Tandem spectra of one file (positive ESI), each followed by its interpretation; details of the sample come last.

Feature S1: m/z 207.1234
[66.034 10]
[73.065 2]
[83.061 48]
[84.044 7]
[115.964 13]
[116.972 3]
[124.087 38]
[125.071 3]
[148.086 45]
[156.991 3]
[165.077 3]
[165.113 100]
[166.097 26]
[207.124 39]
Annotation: Composition C10H15N4O+; not identified further. RT 265 s.
Peak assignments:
- 207.124 C10H15N4O+ (precursor)
- 166.097 C8H12N3O+ loss of C2H3N
- 165.113 C8H13N4+ loss of C2H2O
- 148.086 C8H10N3+ loss of C2H5NO
- 124.087 C6H10N3+ loss of C4H5NO
- 84.044 C4H6NO+
- 83.061 C4H7N2+
- 66.034 C4H4N+

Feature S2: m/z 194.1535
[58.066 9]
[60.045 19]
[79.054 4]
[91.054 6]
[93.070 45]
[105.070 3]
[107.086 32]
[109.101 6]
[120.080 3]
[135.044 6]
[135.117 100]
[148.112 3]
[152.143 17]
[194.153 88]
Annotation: Composition C12H20NO+; not identified further. RT 266 s.
Peak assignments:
- 194.153 C12H20NO+ (precursor)
- 152.143 C10H18N+ loss of C2H2O
- 135.117 C10H15+ loss of C2H5NO
- 109.101 C8H13+ loss of C4H7NO
- 107.086 C8H11+ loss of C4H9NO
- 93.070 C7H9+
- 91.054 C7H7+
- 79.054 C6H7+
- 60.045 C2H6NO+
- 58.066 C3H8N+

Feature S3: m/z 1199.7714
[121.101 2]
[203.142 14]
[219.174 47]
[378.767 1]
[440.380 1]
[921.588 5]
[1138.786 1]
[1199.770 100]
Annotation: [M+Na]+ of C73H108O12: Antioxidant 1010, CC(C)(C)c1cc(CCC(=O)OCC(COC(=O)CCc2cc(C(C)(C)C)c(O)c(C(C)(C)C)c2)(COC(=O)CCc2cc(C(C)(C)C)c(O)c(C(C)(C)C)c2)COC(=O)CCc2cc(C(C)(C)C)c(O)c(C(C)(C)C)c2)cc(C(C)(C)C)c1O. RT 267 s.
Structure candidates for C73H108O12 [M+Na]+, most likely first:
- Antioxidant 1010, CC(C)(C)c1cc(CCC(=O)OCC(COC(=O)CCc2cc(C(C)(C)C)c(O)c(C(C)(C)C)c2)(COC(=O)CCc2cc(C(C)(C)C)c(O)c(C(C)(C)C)c2)COC(=O)CCc2cc(C(C)(C)C)c(O)c(C(C)(C)C)c2)cc(C(C)(C)C)c1O 0.93
- other 0.07
Peak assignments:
- 1199.770 C73H108NaO12+ (precursor)
- 219.174 C15H23O+
- 203.142 C14H19O+
- 121.101 C9H13+

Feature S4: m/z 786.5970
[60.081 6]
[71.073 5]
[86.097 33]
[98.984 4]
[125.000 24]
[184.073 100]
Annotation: Lipid: PC 36:2 (C44H84NO8P, [M+H]+). RT 272 s.
Peak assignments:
- 184.073 C5H15NO4P+
- 125.000 C2H6O4P+
- 86.097 C5H12N+
- 60.081 C3H10N+

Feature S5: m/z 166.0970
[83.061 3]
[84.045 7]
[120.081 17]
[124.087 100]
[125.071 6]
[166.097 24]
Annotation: Composition C8H12N3O+; not identified further. RT 273 s.
Peak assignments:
- 166.097 C8H12N3O+ (precursor)
- 125.071 C6H9N2O+ loss of C2H3N
- 124.087 C6H10N3+ loss of C2H2O
- 84.045 C4H6NO+ loss of C4H6N2

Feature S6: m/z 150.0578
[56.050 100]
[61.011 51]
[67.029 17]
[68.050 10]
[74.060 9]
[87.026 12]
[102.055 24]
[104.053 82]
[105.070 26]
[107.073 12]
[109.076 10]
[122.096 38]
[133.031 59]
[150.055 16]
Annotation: [M+H]+ of C5H11NO2S. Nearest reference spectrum Methionine, C(CSC)C(N)C(=O)O; the fit is partial, so an isomer is as likely. RT 273 s.
Peak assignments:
- 133.031 C5H9O2S+ loss of NH3
- 104.053 C4H10NS+ loss of CH2O2
- 102.055 C4H8NO2+ loss of CH4S
- 87.026 C4H7S+ loss of CH5NO2
- 74.060 C3H8NO+ loss of C2H4OS
- 61.011 C2H5S+ loss of C3H7NO2
- 56.050 C3H6N+ loss of C2H6O2S

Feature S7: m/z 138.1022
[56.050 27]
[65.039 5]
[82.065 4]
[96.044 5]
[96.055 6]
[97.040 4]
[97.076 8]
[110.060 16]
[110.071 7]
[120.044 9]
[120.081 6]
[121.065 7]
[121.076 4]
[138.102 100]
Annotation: Composition C7H12N3+; not identified further. RT 273 s.
Peak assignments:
- 138.102 C7H12N3+ (precursor)
- 121.076 C7H9N2+ loss of NH3
- 110.071 C5H8N3+ loss of C2H4
- 97.076 C5H9N2+ loss of C2H3N
- 96.055 C4H6N3+ loss of C3H6
- 82.065 C5H8N+ loss of C2H4N2
- 65.039 C5H5+ loss of C2H7N3
- 56.050 C3H6N+ loss of C4H6N2

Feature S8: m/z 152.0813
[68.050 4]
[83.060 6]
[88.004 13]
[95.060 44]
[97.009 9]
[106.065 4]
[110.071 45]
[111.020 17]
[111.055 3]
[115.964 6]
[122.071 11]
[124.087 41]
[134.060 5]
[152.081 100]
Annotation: Composition C7H10N3O+; not identified further. RT 274 s.
Peak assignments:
- 152.081 C7H10N3O+ (precursor)
- 124.087 C6H10N3+ loss of CO
- 122.071 C6H8N3+ loss of CH2O
- 111.055 C5H7N2O+ loss of C2H3N
- 110.071 C5H8N3+ loss of C2H2O
- 95.060 C5H7N2+ loss of C2H3NO
- 83.060 C4H7N2+ loss of C3H3NO
- 68.050 C4H6N+ loss of C3H4N2O

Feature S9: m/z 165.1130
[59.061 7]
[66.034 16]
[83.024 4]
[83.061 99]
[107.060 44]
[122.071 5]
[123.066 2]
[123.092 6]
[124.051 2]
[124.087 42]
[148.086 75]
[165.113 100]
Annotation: Composition C8H13N4+; not identified further. RT 275 s.
Peak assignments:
- 165.113 C8H13N4+ (precursor)
- 148.086 C8H10N3+ loss of NH3
- 124.087 C6H10N3+ loss of C2H3N
- 123.092 C7H11N2+ loss of CH2N2
- 122.071 C6H8N3+ loss of C2H5N
- 107.060 C6H7N2+ loss of C2H6N2
- 83.061 C4H7N2+ loss of C4H6N2
- 66.034 C4H4N+ loss of C4H9N3
- 59.061 C2H7N2+

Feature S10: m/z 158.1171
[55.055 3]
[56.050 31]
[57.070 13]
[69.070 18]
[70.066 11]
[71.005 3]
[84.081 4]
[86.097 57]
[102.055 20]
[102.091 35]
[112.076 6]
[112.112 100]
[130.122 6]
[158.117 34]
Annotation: Ion C8H16NO2+, likely [M+H]+ of C8H15NO2; structure open. RT 276 s.
Structure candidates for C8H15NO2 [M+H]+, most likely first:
- 2-(ethenylamino)-4-methylpentanoic acid, C=CNC(CC(C)C)C(=O)O 0.13
- 2-methyl-4-(2-methylpropyl)-1,3-oxazolidin-5-one, CC(C)CC1NC(C)OC1=O 0.04
- other 0.83
Peak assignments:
- 158.117 C8H16NO2+ (precursor)
- 130.122 C7H16NO+ loss of CO
- 112.112 C7H14N+ loss of CH2O2
- 112.076 C6H10NO+ loss of C2H6O
- 102.091 C5H12NO+ loss of C3H4O
- 102.055 C4H8NO2+ loss of C4H8
- 86.097 C5H12N+ loss of C3H4O2
- 84.081 C5H10N+ loss of C3H6O2
- 70.066 C4H8N+ loss of C4H8O2
- 69.070 C5H9+ loss of C3H7NO2
- 57.070 C4H9+
- 56.050 C3H6N+

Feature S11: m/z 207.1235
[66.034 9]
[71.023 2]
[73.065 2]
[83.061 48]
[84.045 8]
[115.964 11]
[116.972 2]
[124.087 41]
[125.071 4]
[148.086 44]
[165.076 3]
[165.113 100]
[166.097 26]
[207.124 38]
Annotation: Composition C10H15N4O+; not identified further. RT 276 s.
Peak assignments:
- 207.124 C10H15N4O+ (precursor)
- 166.097 C8H12N3O+ loss of C2H3N
- 165.113 C8H13N4+ loss of C2H2O
- 148.086 C8H10N3+ loss of C2H5NO
- 124.087 C6H10N3+ loss of C4H5NO
- 84.045 C4H6NO+
- 83.061 C4H7N2+
- 66.034 C4H4N+

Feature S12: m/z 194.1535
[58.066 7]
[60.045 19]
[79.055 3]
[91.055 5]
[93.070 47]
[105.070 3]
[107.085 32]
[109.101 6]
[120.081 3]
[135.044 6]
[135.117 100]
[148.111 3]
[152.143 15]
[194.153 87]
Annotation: Composition C12H20NO+; not identified further. RT 277 s.
Peak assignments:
- 194.153 C12H20NO+ (precursor)
- 152.143 C10H18N+ loss of C2H2O
- 135.117 C10H15+ loss of C2H5NO
- 109.101 C8H13+ loss of C4H7NO
- 107.085 C8H11+ loss of C4H9NO
- 93.070 C7H9+
- 91.055 C7H7+
- 60.045 C2H6NO+
- 58.066 C3H8N+

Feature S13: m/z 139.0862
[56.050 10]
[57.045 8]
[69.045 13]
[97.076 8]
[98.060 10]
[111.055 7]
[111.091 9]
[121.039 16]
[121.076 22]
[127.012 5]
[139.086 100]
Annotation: Composition C7H11N2O+; not identified further. RT 278 s.
Peak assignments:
- 139.086 C7H11N2O+ (precursor)
- 121.076 C7H9N2+ loss of H2O
- 111.091 C6H11N2+ loss of CO
- 111.055 C5H7N2O+ loss of C2H4
- 98.060 C5H8NO+ loss of C2H3N
- 97.076 C5H9N2+ loss of C2H2O
- 69.045 C3H5N2+ loss of C4H6O
- 57.045 C2H5N2+ loss of C5H6O
- 56.050 C3H6N+ loss of C4H5NO

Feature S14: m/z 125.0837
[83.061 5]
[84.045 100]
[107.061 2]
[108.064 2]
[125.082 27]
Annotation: No annotation. RT 279 s.

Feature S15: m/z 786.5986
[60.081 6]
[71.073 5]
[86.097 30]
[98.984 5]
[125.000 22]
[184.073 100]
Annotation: PC 36:2, C44H84NO8P, [M+H]+; phosphatidylcholine by its class-specific fragments. RT 282 s.
Peak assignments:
- 184.073 C5H15NO4P+
- 125.000 C2H6O4P+
- 98.984 H4O4P+
- 86.097 C5H12N+
- 60.081 C3H10N+

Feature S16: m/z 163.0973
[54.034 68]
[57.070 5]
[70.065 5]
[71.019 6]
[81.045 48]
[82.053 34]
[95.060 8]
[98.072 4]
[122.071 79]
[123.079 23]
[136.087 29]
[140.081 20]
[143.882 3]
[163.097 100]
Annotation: Composition C8H11N4+; not identified further. RT 282 s.
Peak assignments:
- 163.097 C8H11N4+ (precursor)
- 136.087 C7H10N3+ loss of HCN
- 123.079 C6H9N3+•
- 122.071 C6H8N3+ loss of C2H3N
- 98.072 C4H8N3+ loss of C4H3N
- 95.060 C5H7N2+ loss of C3H4N2
- 81.045 C4H5N2+ loss of C4H6N2
- 70.065 C4H8N+ loss of C4H3N3
- 57.070 C4H9+
- 54.034 C3H4N+

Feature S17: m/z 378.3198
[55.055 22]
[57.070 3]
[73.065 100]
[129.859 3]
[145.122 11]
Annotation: Composition C20H44NO5+; not identified further. RT 284 s.
Structure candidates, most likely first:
- 1,6,11,16,21-pentaoxacyclopentacosane, C1CCOCCCCOCCCCOCCCCOCCCCOC1 as [M+NH4]+ 0.31
- 4-[4-[4-[4-(4-aminobutoxy)butoxy]butoxy]butoxy]butan-1-ol, NCCCCOCCCCOCCCCOCCCCOCCCCO as [M+H]+ 0.06
- other 0.63
Peak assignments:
- 145.122 C8H17O2+
- 73.065 C4H9O+
- 55.055 C4H7+

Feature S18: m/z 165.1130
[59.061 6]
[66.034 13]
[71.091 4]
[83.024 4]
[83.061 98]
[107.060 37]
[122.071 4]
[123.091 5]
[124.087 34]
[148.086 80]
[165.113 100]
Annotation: Composition C8H13N4+; not identified further. RT 286 s.
Peak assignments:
- 165.113 C8H13N4+ (precursor)
- 148.086 C8H10N3+ loss of NH3
- 124.087 C6H10N3+ loss of C2H3N
- 123.091 C7H11N2+ loss of CH2N2
- 107.060 C6H7N2+ loss of C2H6N2
- 83.061 C4H7N2+ loss of C4H6N2
- 66.034 C4H4N+ loss of C4H9N3
- 59.061 C2H7N2+

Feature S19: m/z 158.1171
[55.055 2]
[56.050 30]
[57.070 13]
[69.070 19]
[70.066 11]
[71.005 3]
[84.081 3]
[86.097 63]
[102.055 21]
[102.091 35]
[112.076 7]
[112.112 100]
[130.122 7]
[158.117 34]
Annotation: Ion C8H16NO2+, likely [M+H]+ of C8H15NO2; structure open. RT 286 s.
Structure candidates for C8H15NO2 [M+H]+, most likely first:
- 2-(ethenylamino)-4-methylpentanoic acid, C=CNC(CC(C)C)C(=O)O 0.13
- 2-methyl-4-(2-methylpropyl)-1,3-oxazolidin-5-one, CC(C)CC1NC(C)OC1=O 0.04
- other 0.83
Peak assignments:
- 158.117 C8H16NO2+ (precursor)
- 130.122 C7H16NO+ loss of CO
- 112.112 C7H14N+ loss of CH2O2
- 112.076 C6H10NO+ loss of C2H6O
- 102.091 C5H12NO+ loss of C3H4O
- 102.055 C4H8NO2+ loss of C4H8
- 86.097 C5H12N+ loss of C3H4O2
- 70.066 C4H8N+ loss of C4H8O2
- 69.070 C5H9+ loss of C3H7NO2
- 57.070 C4H9+
- 56.050 C3H6N+

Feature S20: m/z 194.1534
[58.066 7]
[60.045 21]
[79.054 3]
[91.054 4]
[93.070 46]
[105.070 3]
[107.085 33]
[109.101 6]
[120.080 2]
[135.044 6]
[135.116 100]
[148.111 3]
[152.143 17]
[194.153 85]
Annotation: Composition C12H20NO+; not identified further. RT 287 s.
Peak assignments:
- 194.153 C12H20NO+ (precursor)
- 152.143 C10H18N+ loss of C2H2O
- 135.116 C10H15+ loss of C2H5NO
- 109.101 C8H13+ loss of C4H7NO
- 107.085 C8H11+ loss of C4H9NO
- 93.070 C7H9+
- 91.054 C7H7+
- 60.045 C2H6NO+
- 58.066 C3H8N+

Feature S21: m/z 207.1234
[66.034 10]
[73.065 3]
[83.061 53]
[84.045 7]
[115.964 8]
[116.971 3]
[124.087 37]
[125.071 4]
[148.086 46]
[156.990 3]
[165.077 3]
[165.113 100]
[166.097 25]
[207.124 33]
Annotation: Composition C10H15N4O+; not identified further. RT 287 s.
Peak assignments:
- 207.124 C10H15N4O+ (precursor)
- 166.097 C8H12N3O+ loss of C2H3N
- 165.113 C8H13N4+ loss of C2H2O
- 148.086 C8H10N3+ loss of C2H5NO
- 125.071 C6H9N2O+ loss of C4H6N2
- 124.087 C6H10N3+ loss of C4H5NO
- 84.045 C4H6NO+
- 83.061 C4H7N2+
- 66.034 C4H4N+

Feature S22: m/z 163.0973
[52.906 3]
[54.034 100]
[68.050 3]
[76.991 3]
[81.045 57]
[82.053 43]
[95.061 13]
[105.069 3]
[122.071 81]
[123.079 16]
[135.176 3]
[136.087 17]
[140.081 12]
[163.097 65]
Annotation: Composition C8H11N4+; not identified further. RT 293 s.
Peak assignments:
- 163.097 C8H11N4+ (precursor)
- 136.087 C7H10N3+ loss of HCN
- 123.079 C6H9N3+•
- 122.071 C6H8N3+ loss of C2H3N
- 95.061 C5H7N2+ loss of C3H4N2
- 81.045 C4H5N2+ loss of C4H6N2
- 54.034 C3H4N+

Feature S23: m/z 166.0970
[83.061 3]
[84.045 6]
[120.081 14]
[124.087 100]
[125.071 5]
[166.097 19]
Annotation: Composition C8H12N3O+; not identified further. RT 294 s.
Peak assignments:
- 166.097 C8H12N3O+ (precursor)
- 125.071 C6H9N2O+ loss of C2H3N
- 124.087 C6H10N3+ loss of C2H2O
- 84.045 C4H6NO+ loss of C4H6N2

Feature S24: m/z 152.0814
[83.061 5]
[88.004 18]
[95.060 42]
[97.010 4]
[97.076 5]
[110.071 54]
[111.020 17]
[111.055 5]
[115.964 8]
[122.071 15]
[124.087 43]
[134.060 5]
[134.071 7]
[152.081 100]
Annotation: Composition C7H10N3O+; not identified further. RT 296 s.
Peak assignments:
- 152.081 C7H10N3O+ (precursor)
- 134.071 C7H8N3+ loss of H2O
- 124.087 C6H10N3+ loss of CO
- 122.071 C6H8N3+ loss of CH2O
- 111.055 C5H7N2O+ loss of C2H3N
- 110.071 C5H8N3+ loss of C2H2O
- 97.076 C5H9N2+ loss of C2HNO
- 95.060 C5H7N2+ loss of C2H3NO
- 83.061 C4H7N2+ loss of C3H3NO

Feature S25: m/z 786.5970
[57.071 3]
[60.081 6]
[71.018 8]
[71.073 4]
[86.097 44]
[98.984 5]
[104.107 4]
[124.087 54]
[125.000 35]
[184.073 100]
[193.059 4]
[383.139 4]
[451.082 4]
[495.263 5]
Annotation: [M+H]+ of PC 36:2, C44H84NO8P (rule-based lipid annotation). RT 296 s.
Peak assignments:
- 184.073 C5H15NO4P+
- 125.000 C2H6O4P+
- 98.984 H4O4P+
- 86.097 C5H12N+
- 60.081 C3H10N+

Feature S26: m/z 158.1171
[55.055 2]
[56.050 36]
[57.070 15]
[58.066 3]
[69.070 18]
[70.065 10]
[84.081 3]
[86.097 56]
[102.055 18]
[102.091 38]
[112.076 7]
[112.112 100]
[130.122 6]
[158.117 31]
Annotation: Ion C8H16NO2+, likely [M+H]+ of C8H15NO2; structure open. RT 297 s.
Structure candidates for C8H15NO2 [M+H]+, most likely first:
- 2-(ethenylamino)-4-methylpentanoic acid, C=CNC(CC(C)C)C(=O)O 0.13
- 2-methyl-4-(2-methylpropyl)-1,3-oxazolidin-5-one, CC(C)CC1NC(C)OC1=O 0.04
- other 0.83
Peak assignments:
- 158.117 C8H16NO2+ (precursor)
- 130.122 C7H16NO+ loss of CO
- 112.112 C7H14N+ loss of CH2O2
- 112.076 C6H10NO+ loss of C2H6O
- 102.091 C5H12NO+ loss of C3H4O
- 102.055 C4H8NO2+ loss of C4H8
- 86.097 C5H12N+ loss of C3H4O2
- 70.065 C4H8N+ loss of C4H8O2
- 69.070 C5H9+ loss of C3H7NO2
- 57.070 C4H9+
- 56.050 C3H6N+

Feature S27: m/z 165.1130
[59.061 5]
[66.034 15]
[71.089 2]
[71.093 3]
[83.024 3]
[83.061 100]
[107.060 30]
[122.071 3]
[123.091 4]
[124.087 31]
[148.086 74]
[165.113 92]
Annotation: Composition C8H13N4+; not identified further. RT 297 s.
Peak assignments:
- 165.113 C8H13N4+ (precursor)
- 148.086 C8H10N3+ loss of NH3
- 124.087 C6H10N3+ loss of C2H3N
- 123.091 C7H11N2+ loss of CH2N2
- 107.060 C6H7N2+ loss of C2H6N2
- 83.061 C4H7N2+ loss of C4H6N2
- 66.034 C4H4N+ loss of C4H9N3
- 59.061 C2H7N2+

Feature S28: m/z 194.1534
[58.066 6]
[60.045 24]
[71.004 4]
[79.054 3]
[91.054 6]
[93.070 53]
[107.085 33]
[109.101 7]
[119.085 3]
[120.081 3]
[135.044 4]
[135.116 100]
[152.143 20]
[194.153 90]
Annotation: Composition C12H20NO+; not identified further. RT 297 s.
Peak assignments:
- 194.153 C12H20NO+ (precursor)
- 152.143 C10H18N+ loss of C2H2O
- 135.116 C10H15+ loss of C2H5NO
- 109.101 C8H13+ loss of C4H7NO
- 107.085 C8H11+ loss of C4H9NO
- 93.070 C7H9+
- 91.054 C7H7+
- 60.045 C2H6NO+
- 58.066 C3H8N+

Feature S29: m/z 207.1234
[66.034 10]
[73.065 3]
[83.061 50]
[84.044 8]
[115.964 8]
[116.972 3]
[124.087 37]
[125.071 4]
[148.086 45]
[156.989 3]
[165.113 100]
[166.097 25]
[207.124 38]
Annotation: Composition C10H15N4O+; not identified further. RT 298 s.
Peak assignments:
- 207.124 C10H15N4O+ (precursor)
- 166.097 C8H12N3O+ loss of C2H3N
- 165.113 C8H13N4+ loss of C2H2O
- 148.086 C8H10N3+ loss of C2H5NO
- 124.087 C6H10N3+ loss of C4H5NO
- 84.044 C4H6NO+
- 83.061 C4H7N2+
- 66.034 C4H4N+

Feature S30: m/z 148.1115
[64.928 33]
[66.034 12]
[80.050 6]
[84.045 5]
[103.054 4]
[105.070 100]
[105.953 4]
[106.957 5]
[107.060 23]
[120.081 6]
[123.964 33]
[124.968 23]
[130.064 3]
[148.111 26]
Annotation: Composition C10H14N+; not identified further. RT 299 s.
Structure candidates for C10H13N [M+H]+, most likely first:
- N-(2-phenylethyl)ethanimine, CC=NCCc1ccccc1 0.28
- 1-(2-phenylethyl)aziridine, c1ccc(CCN2CC2)cc1 0.04
- other 0.68
Peak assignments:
- 148.111 C10H14N+ (precursor)
- 120.081 C8H10N+ loss of C2H4
- 105.070 C8H9+ loss of C2H5N
- 103.054 C8H7+ loss of C2H7N
- 80.050 C5H6N+ loss of C5H8
- 66.034 C4H4N+ loss of C6H10

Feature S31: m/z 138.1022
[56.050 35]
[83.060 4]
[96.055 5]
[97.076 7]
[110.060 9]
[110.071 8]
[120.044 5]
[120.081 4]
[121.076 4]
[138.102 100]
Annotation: Composition C7H12N3+; not identified further. RT 300 s.
Peak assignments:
- 138.102 C7H12N3+ (precursor)
- 121.076 C7H9N2+ loss of NH3
- 110.071 C5H8N3+ loss of C2H4
- 97.076 C5H9N2+ loss of C2H3N
- 96.055 C4H6N3+ loss of C3H6
- 83.060 C4H7N2+ loss of C3H5N
- 56.050 C3H6N+ loss of C4H6N2

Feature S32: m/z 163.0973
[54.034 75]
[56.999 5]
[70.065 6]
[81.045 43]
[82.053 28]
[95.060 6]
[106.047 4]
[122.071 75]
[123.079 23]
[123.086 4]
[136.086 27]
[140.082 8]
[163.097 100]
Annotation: Composition C8H11N4+; not identified further. RT 303 s.
Peak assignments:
- 163.097 C8H11N4+ (precursor)
- 136.086 C7H10N3+ loss of HCN
- 123.079 C6H9N3+•
- 122.071 C6H8N3+ loss of C2H3N
- 95.060 C5H7N2+ loss of C3H4N2
- 81.045 C4H5N2+ loss of C4H6N2
- 70.065 C4H8N+ loss of C4H3N3
- 54.034 C3H4N+

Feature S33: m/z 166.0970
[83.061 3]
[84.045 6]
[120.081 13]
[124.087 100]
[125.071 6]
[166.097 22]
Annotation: Composition C8H12N3O+; not identified further. RT 304 s.
Peak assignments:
- 166.097 C8H12N3O+ (precursor)
- 125.071 C6H9N2O+ loss of C2H3N
- 124.087 C6H10N3+ loss of C2H2O
- 84.045 C4H6NO+ loss of C4H6N2

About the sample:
Instrument: Q Exactive Plus
Preparation in this study: Standard at 10 uM in 100% LC-MS-grade methanol, run on a C8 column, Q Exactive Plus.
Sample metadata: material: octadecenamide; run type: standard; dose: 10 uM; method: C8 column, Q Exactive Plus; extract: 100% LC-MS-grade methanol
Title: Wildling Project Octadecenamide Standard
